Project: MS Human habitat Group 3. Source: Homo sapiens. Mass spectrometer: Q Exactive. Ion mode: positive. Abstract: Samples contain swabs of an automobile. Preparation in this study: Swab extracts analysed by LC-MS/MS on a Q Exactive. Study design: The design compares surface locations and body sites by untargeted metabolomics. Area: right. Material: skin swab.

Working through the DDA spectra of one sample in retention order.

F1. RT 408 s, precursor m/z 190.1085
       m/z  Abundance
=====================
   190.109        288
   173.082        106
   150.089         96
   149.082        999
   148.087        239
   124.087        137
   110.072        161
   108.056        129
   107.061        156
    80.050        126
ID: Composition C9H12N5+; not identified further. (p = 0.97).
Peak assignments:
- 80.050 C5H6N+ loss of C4H6N4
- 107.061 C6H7N2+ loss of C3H5N3
- 108.056 C5H6N3+ loss of C4H6N2
- 110.072 C5H8N3+ loss of C4H4N2
- 124.087 C6H10N3+ loss of C3H2N2
- 148.087 C8H10N3+ loss of CH2N2
- 149.082 C7H9N4+ loss of C2H3N
- 173.082 C9H9N4+ loss of NH3
- 190.109 C9H12N5+ (precursor)

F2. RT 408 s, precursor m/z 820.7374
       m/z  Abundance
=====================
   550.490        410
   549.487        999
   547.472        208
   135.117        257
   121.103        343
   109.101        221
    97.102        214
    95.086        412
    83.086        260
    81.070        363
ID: triacylglycerol; TG 48:2; C51H94O6; [M+NH4]+. Only the total of carbons and double bonds is known.
Peak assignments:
- 81.070 C6H9+
- 83.086 C6H11+
- 95.086 C7H11+
- 97.102 C7H13+
- 109.101 C8H13+
- 135.117 C10H15+
- 547.472 C35H63O4+
- 549.487 C35H65O4+

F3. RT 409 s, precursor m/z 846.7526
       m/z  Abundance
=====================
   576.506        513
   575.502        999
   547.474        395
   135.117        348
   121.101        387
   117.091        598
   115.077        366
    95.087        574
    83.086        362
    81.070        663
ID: Lipid: TG 50:3 (C53H96O6, [M+NH4]+). Sum composition; the individual chains are not resolved.
Peak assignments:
- 81.070 C6H9+
- 83.086 C6H11+
- 117.091 C6H13O2+
- 135.117 C10H15+
- 547.474 C35H63O4+
- 575.502 C37H67O4+

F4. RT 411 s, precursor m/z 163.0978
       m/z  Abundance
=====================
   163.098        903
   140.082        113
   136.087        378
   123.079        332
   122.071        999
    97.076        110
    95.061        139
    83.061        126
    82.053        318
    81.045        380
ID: Composition C8H11N4+; not identified further. (p = 1.00).
Peak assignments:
- 81.045 C4H5N2+ loss of C4H6N2
- 83.061 C4H7N2+ loss of C4H4N2
- 95.061 C5H7N2+ loss of C3H4N2
- 97.076 C5H9N2+ loss of C3H2N2
- 122.071 C6H8N3+ loss of C2H3N
- 136.087 C7H10N3+ loss of HCN
- 163.098 C8H11N4+ (precursor)

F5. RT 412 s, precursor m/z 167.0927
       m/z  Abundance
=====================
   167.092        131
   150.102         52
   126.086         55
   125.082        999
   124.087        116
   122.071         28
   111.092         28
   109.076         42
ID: Composition C7H11N4O+; not identified further. Likely class: Organonitrogen compounds. (p = 0.98).
Peak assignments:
- 109.076 C6H9N2+ loss of CH2N2O
- 124.087 C6H10N3+ loss of HNCO
- 125.082 C5H9N4+ loss of C2H2O
- 167.092 C7H11N4O+ (precursor)

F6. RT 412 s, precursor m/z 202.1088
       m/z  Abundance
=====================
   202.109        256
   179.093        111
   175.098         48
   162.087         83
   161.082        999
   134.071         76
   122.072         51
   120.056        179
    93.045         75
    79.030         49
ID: Composition C10H12N5+; not identified further. (p = 0.99).
Peak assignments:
- 79.030 C4H3N2+ loss of C6H9N3
- 93.045 C5H5N2+ loss of C5H7N3
- 120.056 C6H6N3+ loss of C4H6N2
- 122.072 C6H8N3+ loss of C4H4N2
- 134.071 C7H8N3+ loss of C3H4N2
- 161.082 C8H9N4+ loss of C2H3N
- 175.098 C9H11N4+ loss of HCN
- 202.109 C10H12N5+ (precursor)

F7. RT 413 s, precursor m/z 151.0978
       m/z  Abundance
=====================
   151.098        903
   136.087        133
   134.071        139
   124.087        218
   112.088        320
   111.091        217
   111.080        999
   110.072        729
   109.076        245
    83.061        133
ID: Composition C7H11N4+; not identified further. (p = 0.99).
Peak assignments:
- 83.061 C4H7N2+ loss of C3H4N2
- 109.076 C6H9N2+ loss of CH2N2
- 110.072 C5H8N3+ loss of C2H3N
- 111.091 C6H11N2+ loss of CN2
- 112.088 C5H10N3+ loss of C2HN
- 124.087 C6H10N3+ loss of HCN
- 134.071 C7H8N3+ loss of NH3
- 151.098 C7H11N4+ (precursor)

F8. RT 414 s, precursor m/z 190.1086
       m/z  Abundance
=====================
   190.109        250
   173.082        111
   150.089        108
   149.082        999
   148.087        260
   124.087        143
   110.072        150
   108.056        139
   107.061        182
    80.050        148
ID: Composition C9H12N5+; not identified further. (p = 0.97).
Peak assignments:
- 80.050 C5H6N+ loss of C4H6N4
- 107.061 C6H7N2+ loss of C3H5N3
- 108.056 C5H6N3+ loss of C4H6N2
- 110.072 C5H8N3+ loss of C4H4N2
- 124.087 C6H10N3+ loss of C3H2N2
- 148.087 C8H10N3+ loss of CH2N2
- 149.082 C7H9N4+ loss of C2H3N
- 173.082 C9H9N4+ loss of NH3
- 190.109 C9H12N5+ (precursor)

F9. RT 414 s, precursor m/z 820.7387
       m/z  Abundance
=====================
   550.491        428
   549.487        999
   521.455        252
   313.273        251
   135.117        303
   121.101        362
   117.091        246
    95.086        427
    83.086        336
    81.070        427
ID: Level 3: TG 48:2 | C51H94O6 | [M+NH4]+.
Peak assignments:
- 81.070 C6H9+
- 83.086 C6H11+
- 95.086 C7H11+
- 117.091 C6H13O2+
- 135.117 C10H15+
- 313.273 C19H37O3+
- 521.455 C33H61O4+
- 549.487 C35H65O4+

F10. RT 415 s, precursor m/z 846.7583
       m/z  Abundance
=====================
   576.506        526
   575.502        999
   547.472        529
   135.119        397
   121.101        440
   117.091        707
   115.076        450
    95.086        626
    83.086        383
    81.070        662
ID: Lipid: TG 50:3 (C53H96O6, [M+NH4]+). Only the total of carbons and double bonds is known.
Peak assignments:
- 81.070 C6H9+
- 83.086 C6H11+
- 95.086 C7H11+
- 115.076 C6H11O2+
- 117.091 C6H13O2+
- 547.472 C35H63O4+
- 575.502 C37H67O4+

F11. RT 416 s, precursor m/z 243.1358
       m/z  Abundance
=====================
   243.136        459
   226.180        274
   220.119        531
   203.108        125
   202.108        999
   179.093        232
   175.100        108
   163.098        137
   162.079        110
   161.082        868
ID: Composition C12H15N6+; not identified further. Another ion of the same compound would help confirm this. (p = 0.96).
Peak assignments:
- 161.082 C8H9N4+ loss of C4H6N2
- 163.098 C8H11N4+ loss of C4H4N2
- 202.108 C10H12N5+ loss of C2H3N
- 243.136 C12H15N6+ (precursor)

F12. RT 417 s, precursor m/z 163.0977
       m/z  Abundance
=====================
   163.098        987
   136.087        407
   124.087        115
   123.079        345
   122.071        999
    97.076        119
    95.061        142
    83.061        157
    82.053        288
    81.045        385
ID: Composition C8H11N4+; not identified further. (p = 1.00).
Peak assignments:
- 81.045 C4H5N2+ loss of C4H6N2
- 83.061 C4H7N2+ loss of C4H4N2
- 95.061 C5H7N2+ loss of C3H4N2
- 97.076 C5H9N2+ loss of C3H2N2
- 122.071 C6H8N3+ loss of C2H3N
- 124.087 C6H10N3+ loss of C2HN
- 136.087 C7H10N3+ loss of HCN
- 163.098 C8H11N4+ (precursor)

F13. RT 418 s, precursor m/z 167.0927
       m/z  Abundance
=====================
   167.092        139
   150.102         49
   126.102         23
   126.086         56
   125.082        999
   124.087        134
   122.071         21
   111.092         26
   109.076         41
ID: Composition C7H11N4O+; not identified further. Likely class: Organonitrogen compounds. (p = 0.98).
Peak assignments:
- 109.076 C6H9N2+ loss of CH2N2O
- 124.087 C6H10N3+ loss of HNCO
- 125.082 C5H9N4+ loss of C2H2O
- 167.092 C7H11N4O+ (precursor)

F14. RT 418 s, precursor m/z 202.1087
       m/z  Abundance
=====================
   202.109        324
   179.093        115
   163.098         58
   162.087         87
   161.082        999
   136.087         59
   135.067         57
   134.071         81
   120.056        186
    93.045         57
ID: Composition C10H12N5+; not identified further. (p = 0.99).
Peak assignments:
- 93.045 C5H5N2+ loss of C5H7N3
- 120.056 C6H6N3+ loss of C4H6N2
- 134.071 C7H8N3+ loss of C3H4N2
- 136.087 C7H10N3+ loss of C3H2N2
- 161.082 C8H9N4+ loss of C2H3N
- 163.098 C8H11N4+ loss of C2HN
- 202.109 C10H12N5+ (precursor)

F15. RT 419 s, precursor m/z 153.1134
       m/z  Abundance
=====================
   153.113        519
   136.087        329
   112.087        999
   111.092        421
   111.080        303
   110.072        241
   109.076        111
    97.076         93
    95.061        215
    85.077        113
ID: Composition C7H13N4+; not identified further. (p = 1.00).
Peak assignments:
- 85.077 C4H9N2+ loss of C3H4N2
- 95.061 C5H7N2+ loss of C2H6N2
- 97.076 C5H9N2+ loss of C2H4N2
- 109.076 C6H9N2+ loss of CH4N2
- 110.072 C5H8N3+ loss of C2H5N
- 111.092 C6H11N2+ loss of CH2N2
- 112.087 C5H10N3+ loss of C2H3N
- 136.087 C7H10N3+ loss of NH3
- 153.113 C7H13N4+ (precursor)

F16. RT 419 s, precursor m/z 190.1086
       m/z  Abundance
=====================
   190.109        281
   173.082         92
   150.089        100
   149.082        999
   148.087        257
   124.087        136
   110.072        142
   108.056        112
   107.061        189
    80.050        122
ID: Composition C9H12N5+; not identified further. (p = 0.97).
Peak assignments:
- 80.050 C5H6N+ loss of C4H6N4
- 107.061 C6H7N2+ loss of C3H5N3
- 108.056 C5H6N3+ loss of C4H6N2
- 110.072 C5H8N3+ loss of C4H4N2
- 124.087 C6H10N3+ loss of C3H2N2
- 148.087 C8H10N3+ loss of CH2N2
- 149.082 C7H9N4+ loss of C2H3N
- 173.082 C9H9N4+ loss of NH3
- 190.109 C9H12N5+ (precursor)

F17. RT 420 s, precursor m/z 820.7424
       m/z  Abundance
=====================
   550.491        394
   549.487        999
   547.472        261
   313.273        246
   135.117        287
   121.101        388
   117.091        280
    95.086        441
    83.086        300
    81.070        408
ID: Level 3: TG 48:2 | C51H94O6 | [M+NH4]+.
Peak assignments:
- 81.070 C6H9+
- 83.086 C6H11+
- 95.086 C7H11+
- 117.091 C6H13O2+
- 135.117 C10H15+
- 313.273 C19H37O3+
- 547.472 C35H63O4+
- 549.487 C35H65O4+

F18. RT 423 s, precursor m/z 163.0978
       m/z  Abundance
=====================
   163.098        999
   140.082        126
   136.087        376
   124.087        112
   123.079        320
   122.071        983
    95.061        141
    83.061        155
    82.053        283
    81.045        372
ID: Composition C8H11N4+; not identified further. (p = 1.00).
Peak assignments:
- 81.045 C4H5N2+ loss of C4H6N2
- 83.061 C4H7N2+ loss of C4H4N2
- 95.061 C5H7N2+ loss of C3H4N2
- 122.071 C6H8N3+ loss of C2H3N
- 124.087 C6H10N3+ loss of C2HN
- 136.087 C7H10N3+ loss of HCN
- 163.098 C8H11N4+ (precursor)

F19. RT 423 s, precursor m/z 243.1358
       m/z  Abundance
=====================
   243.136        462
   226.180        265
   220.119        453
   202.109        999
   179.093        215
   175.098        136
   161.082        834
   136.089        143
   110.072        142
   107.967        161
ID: Composition C12H15N6+; not identified further. Another ion of the same compound would help confirm this. (p = 0.96).
Peak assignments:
- 110.072 C5H8N3+ loss of C7H7N3
- 161.082 C8H9N4+ loss of C4H6N2
- 175.098 C9H11N4+ loss of C3H4N2
- 202.109 C10H12N5+ loss of C2H3N
- 243.136 C12H15N6+ (precursor)

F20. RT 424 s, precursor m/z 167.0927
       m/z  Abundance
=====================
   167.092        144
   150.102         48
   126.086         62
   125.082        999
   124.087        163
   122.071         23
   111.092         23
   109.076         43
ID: Composition C7H11N4O+; not identified further. Likely class: Organonitrogen compounds. (p = 0.98).
Peak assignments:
- 109.076 C6H9N2+ loss of CH2N2O
- 124.087 C6H10N3+ loss of HNCO
- 125.082 C5H9N4+ loss of C2H2O
- 167.092 C7H11N4O+ (precursor)

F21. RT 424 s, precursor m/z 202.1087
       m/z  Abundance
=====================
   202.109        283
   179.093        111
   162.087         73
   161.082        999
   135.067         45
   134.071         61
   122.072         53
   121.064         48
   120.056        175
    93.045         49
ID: Composition C10H12N5+; not identified further. (p = 0.99).
Peak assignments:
- 93.045 C5H5N2+ loss of C5H7N3
- 120.056 C6H6N3+ loss of C4H6N2
- 122.072 C6H8N3+ loss of C4H4N2
- 134.071 C7H8N3+ loss of C3H4N2
- 161.082 C8H9N4+ loss of C2H3N
- 202.109 C10H12N5+ (precursor)

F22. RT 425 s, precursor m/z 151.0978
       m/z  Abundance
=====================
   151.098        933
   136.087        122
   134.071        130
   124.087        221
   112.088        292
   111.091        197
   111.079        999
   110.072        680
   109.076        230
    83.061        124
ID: Composition C7H11N4+; not identified further. (p = 0.99).
Peak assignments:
- 83.061 C4H7N2+ loss of C3H4N2
- 109.076 C6H9N2+ loss of CH2N2
- 110.072 C5H8N3+ loss of C2H3N
- 111.091 C6H11N2+ loss of CN2
- 112.088 C5H10N3+ loss of C2HN
- 124.087 C6H10N3+ loss of HCN
- 134.071 C7H8N3+ loss of NH3
- 151.098 C7H11N4+ (precursor)

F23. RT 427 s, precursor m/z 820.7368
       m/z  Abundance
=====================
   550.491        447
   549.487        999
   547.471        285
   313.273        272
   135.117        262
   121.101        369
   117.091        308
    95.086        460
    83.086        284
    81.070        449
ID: [M+NH4]+ of TG 48:2, C51H94O6 (rule-based lipid annotation).
Peak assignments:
- 81.070 C6H9+
- 83.086 C6H11+
- 95.086 C7H11+
- 117.091 C6H13O2+
- 135.117 C10H15+
- 313.273 C19H37O3+
- 547.471 C35H63O4+
- 549.487 C35H65O4+

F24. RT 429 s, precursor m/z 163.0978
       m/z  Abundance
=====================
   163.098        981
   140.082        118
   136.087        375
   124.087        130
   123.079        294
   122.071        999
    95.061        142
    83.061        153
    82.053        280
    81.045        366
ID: Composition C8H11N4+; not identified further. (p = 1.00).
Peak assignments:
- 81.045 C4H5N2+ loss of C4H6N2
- 83.061 C4H7N2+ loss of C4H4N2
- 95.061 C5H7N2+ loss of C3H4N2
- 122.071 C6H8N3+ loss of C2H3N
- 124.087 C6H10N3+ loss of C2HN
- 136.087 C7H10N3+ loss of HCN
- 163.098 C8H11N4+ (precursor)

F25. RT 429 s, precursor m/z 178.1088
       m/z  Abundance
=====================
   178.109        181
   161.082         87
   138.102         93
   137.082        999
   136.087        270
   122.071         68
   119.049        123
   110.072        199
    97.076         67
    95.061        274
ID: Composition C8H12N5+; not identified further. (p = 1.00).
Peak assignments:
- 95.061 C5H7N2+ loss of C3H5N3
- 97.076 C5H9N2+ loss of C3H3N3
- 110.072 C5H8N3+ loss of C3H4N2
- 122.071 C6H8N3+ loss of C2H4N2
- 136.087 C7H10N3+ loss of CH2N2
- 137.082 C6H9N4+ loss of C2H3N
- 138.102 C7H12N3+ loss of CN2
- 161.082 C8H9N4+ loss of NH3
- 178.109 C8H12N5+ (precursor)

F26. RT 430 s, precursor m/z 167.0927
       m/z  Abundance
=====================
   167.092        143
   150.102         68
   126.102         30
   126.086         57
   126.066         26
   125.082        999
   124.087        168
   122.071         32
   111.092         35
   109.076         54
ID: C7H11N4O+; most likely C7H10N4O as [M+H]+. No structure assigned. Likely class: Organonitrogen compounds. (p = 0.95).
Peak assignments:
- 109.076 C6H9N2+ loss of CH2N2O
- 124.087 C6H10N3+ loss of HNCO
- 125.082 C5H9N4+ loss of C2H2O
- 167.092 C7H11N4O+ (precursor)
Structure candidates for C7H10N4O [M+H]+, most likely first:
- CC(=O)Nc1nc(C)nc(C)n1 (in silico): 0.06
- CC(=O)Nc1nnc(C)c(C)n1 (in silico): 0.05
- N-[6-(methylamino)pyrimidin-4-yl]acetamide, CNc1cc(NC(C)=O)ncn1: 0.04
- none of these: 0.85

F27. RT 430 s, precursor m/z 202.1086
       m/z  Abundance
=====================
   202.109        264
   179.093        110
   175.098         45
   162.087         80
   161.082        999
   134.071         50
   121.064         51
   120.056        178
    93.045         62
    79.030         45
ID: Composition C10H12N5+; not identified further. (p = 0.99).
Peak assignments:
- 79.030 C4H3N2+ loss of C6H9N3
- 93.045 C5H5N2+ loss of C5H7N3
- 120.056 C6H6N3+ loss of C4H6N2
- 134.071 C7H8N3+ loss of C3H4N2
- 161.082 C8H9N4+ loss of C2H3N
- 175.098 C9H11N4+ loss of HCN
- 202.109 C10H12N5+ (precursor)

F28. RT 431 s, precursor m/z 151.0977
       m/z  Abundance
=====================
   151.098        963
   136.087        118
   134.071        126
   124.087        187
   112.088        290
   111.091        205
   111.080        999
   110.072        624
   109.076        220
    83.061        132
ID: Composition C7H11N4+; not identified further. (p = 0.99).
Peak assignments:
- 83.061 C4H7N2+ loss of C3H4N2
- 109.076 C6H9N2+ loss of CH2N2
- 110.072 C5H8N3+ loss of C2H3N
- 111.091 C6H11N2+ loss of CN2
- 112.088 C5H10N3+ loss of C2HN
- 124.087 C6H10N3+ loss of HCN
- 134.071 C7H8N3+ loss of NH3
- 151.098 C7H11N4+ (precursor)

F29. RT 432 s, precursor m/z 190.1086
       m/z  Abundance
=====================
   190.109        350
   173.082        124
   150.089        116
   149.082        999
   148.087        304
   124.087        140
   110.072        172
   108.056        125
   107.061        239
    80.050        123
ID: Composition C9H12N5+; not identified further. (p = 0.97).
Peak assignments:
- 80.050 C5H6N+ loss of C4H6N4
- 107.061 C6H7N2+ loss of C3H5N3
- 108.056 C5H6N3+ loss of C4H6N2
- 110.072 C5H8N3+ loss of C4H4N2
- 124.087 C6H10N3+ loss of C3H2N2
- 148.087 C8H10N3+ loss of CH2N2
- 149.082 C7H9N4+ loss of C2H3N
- 173.082 C9H9N4+ loss of NH3
- 190.109 C9H12N5+ (precursor)

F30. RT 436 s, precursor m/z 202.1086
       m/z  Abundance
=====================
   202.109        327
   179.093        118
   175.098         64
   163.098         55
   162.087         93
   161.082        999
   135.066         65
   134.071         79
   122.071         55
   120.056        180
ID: Composition C10H12N5+; not identified further. (p = 0.99).
Peak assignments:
- 120.056 C6H6N3+ loss of C4H6N2
- 122.071 C6H8N3+ loss of C4H4N2
- 134.071 C7H8N3+ loss of C3H4N2
- 161.082 C8H9N4+ loss of C2H3N
- 163.098 C8H11N4+ loss of C2HN
- 175.098 C9H11N4+ loss of HCN
- 202.109 C10H12N5+ (precursor)

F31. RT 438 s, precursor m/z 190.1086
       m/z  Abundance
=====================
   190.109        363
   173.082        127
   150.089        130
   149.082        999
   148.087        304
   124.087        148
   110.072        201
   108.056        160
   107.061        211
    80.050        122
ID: Composition C9H12N5+; not identified further. (p = 0.97).
Peak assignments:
- 80.050 C5H6N+ loss of C4H6N4
- 107.061 C6H7N2+ loss of C3H5N3
- 108.056 C5H6N3+ loss of C4H6N2
- 110.072 C5H8N3+ loss of C4H4N2
- 124.087 C6H10N3+ loss of C3H2N2
- 148.087 C8H10N3+ loss of CH2N2
- 149.082 C7H9N4+ loss of C2H3N
- 173.082 C9H9N4+ loss of NH3
- 190.109 C9H12N5+ (precursor)

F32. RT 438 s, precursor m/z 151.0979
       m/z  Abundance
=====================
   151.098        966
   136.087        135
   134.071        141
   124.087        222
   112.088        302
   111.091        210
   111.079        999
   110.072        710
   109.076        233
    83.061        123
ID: Composition C7H11N4+; not identified further. (p = 0.99).
Peak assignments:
- 83.061 C4H7N2+ loss of C3H4N2
- 109.076 C6H9N2+ loss of CH2N2
- 110.072 C5H8N3+ loss of C2H3N
- 111.091 C6H11N2+ loss of CN2
- 112.088 C5H10N3+ loss of C2HN
- 124.087 C6H10N3+ loss of HCN
- 134.071 C7H8N3+ loss of NH3
- 151.098 C7H11N4+ (precursor)

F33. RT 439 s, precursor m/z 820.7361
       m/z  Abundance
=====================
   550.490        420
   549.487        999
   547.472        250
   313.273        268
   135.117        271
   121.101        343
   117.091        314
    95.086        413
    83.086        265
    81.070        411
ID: Level 3: TG 48:2 | C51H94O6 | [M+NH4]+.
Peak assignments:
- 81.070 C6H9+
- 83.086 C6H11+
- 95.086 C7H11+
- 117.091 C6H13O2+
- 135.117 C10H15+
- 313.273 C19H37O3+
- 547.472 C35H63O4+
- 549.487 C35H65O4+

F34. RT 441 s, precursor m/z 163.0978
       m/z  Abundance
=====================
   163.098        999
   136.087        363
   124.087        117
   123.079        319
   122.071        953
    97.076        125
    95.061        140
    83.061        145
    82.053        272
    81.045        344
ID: Composition C8H11N4+; not identified further. (p = 1.00).
Peak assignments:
- 81.045 C4H5N2+ loss of C4H6N2
- 83.061 C4H7N2+ loss of C4H4N2
- 95.061 C5H7N2+ loss of C3H4N2
- 97.076 C5H9N2+ loss of C3H2N2
- 122.071 C6H8N3+ loss of C2H3N
- 124.087 C6H10N3+ loss of C2HN
- 136.087 C7H10N3+ loss of HCN
- 163.098 C8H11N4+ (precursor)

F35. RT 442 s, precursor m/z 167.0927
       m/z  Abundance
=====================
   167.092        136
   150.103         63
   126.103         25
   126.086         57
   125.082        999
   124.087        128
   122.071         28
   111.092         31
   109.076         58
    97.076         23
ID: C7H11N4O+; most likely C7H10N4O as [M+H]+. No structure assigned. Likely class: Organonitrogen compounds. (p = 0.95).
Peak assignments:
- 109.076 C6H9N2+ loss of CH2N2O
- 124.087 C6H10N3+ loss of HNCO
- 125.082 C5H9N4+ loss of C2H2O
- 167.092 C7H11N4O+ (precursor)
Structure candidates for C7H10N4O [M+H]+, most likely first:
- CC(=O)Nc1nc(C)nc(C)n1 (in silico): 0.06
- CC(=O)Nc1nnc(C)c(C)n1 (in silico): 0.05
- N-[6-(methylamino)pyrimidin-4-yl]acetamide, CNc1cc(NC(C)=O)ncn1: 0.04
- none of these: 0.85

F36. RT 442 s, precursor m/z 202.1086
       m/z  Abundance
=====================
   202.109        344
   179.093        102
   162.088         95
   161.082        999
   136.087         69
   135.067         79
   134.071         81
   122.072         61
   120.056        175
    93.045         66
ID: Composition C10H12N5+; not identified further. (p = 0.99).
Peak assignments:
- 93.045 C5H5N2+ loss of C5H7N3
- 120.056 C6H6N3+ loss of C4H6N2
- 122.072 C6H8N3+ loss of C4H4N2
- 134.071 C7H8N3+ loss of C3H4N2
- 136.087 C7H10N3+ loss of C3H2N2
- 161.082 C8H9N4+ loss of C2H3N
- 202.109 C10H12N5+ (precursor)

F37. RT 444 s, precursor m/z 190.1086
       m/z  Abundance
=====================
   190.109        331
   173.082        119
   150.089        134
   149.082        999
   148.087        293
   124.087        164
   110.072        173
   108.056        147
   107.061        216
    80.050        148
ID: Composition C9H12N5+; not identified further. (p = 0.97).
Peak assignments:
- 80.050 C5H6N+ loss of C4H6N4
- 107.061 C6H7N2+ loss of C3H5N3
- 108.056 C5H6N3+ loss of C4H6N2
- 110.072 C5H8N3+ loss of C4H4N2
- 124.087 C6H10N3+ loss of C3H2N2
- 148.087 C8H10N3+ loss of CH2N2
- 149.082 C7H9N4+ loss of C2H3N
- 173.082 C9H9N4+ loss of NH3
- 190.109 C9H12N5+ (precursor)

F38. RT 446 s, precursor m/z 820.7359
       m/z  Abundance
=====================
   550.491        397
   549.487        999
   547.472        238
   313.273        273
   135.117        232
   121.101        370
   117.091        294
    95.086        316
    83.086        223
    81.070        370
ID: triacylglycerol; TG 48:2; C51H94O6; [M+NH4]+.
Peak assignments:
- 81.070 C6H9+
- 83.086 C6H11+
- 95.086 C7H11+
- 117.091 C6H13O2+
- 135.117 C10H15+
- 313.273 C19H37O3+
- 547.472 C35H63O4+
- 549.487 C35H65O4+
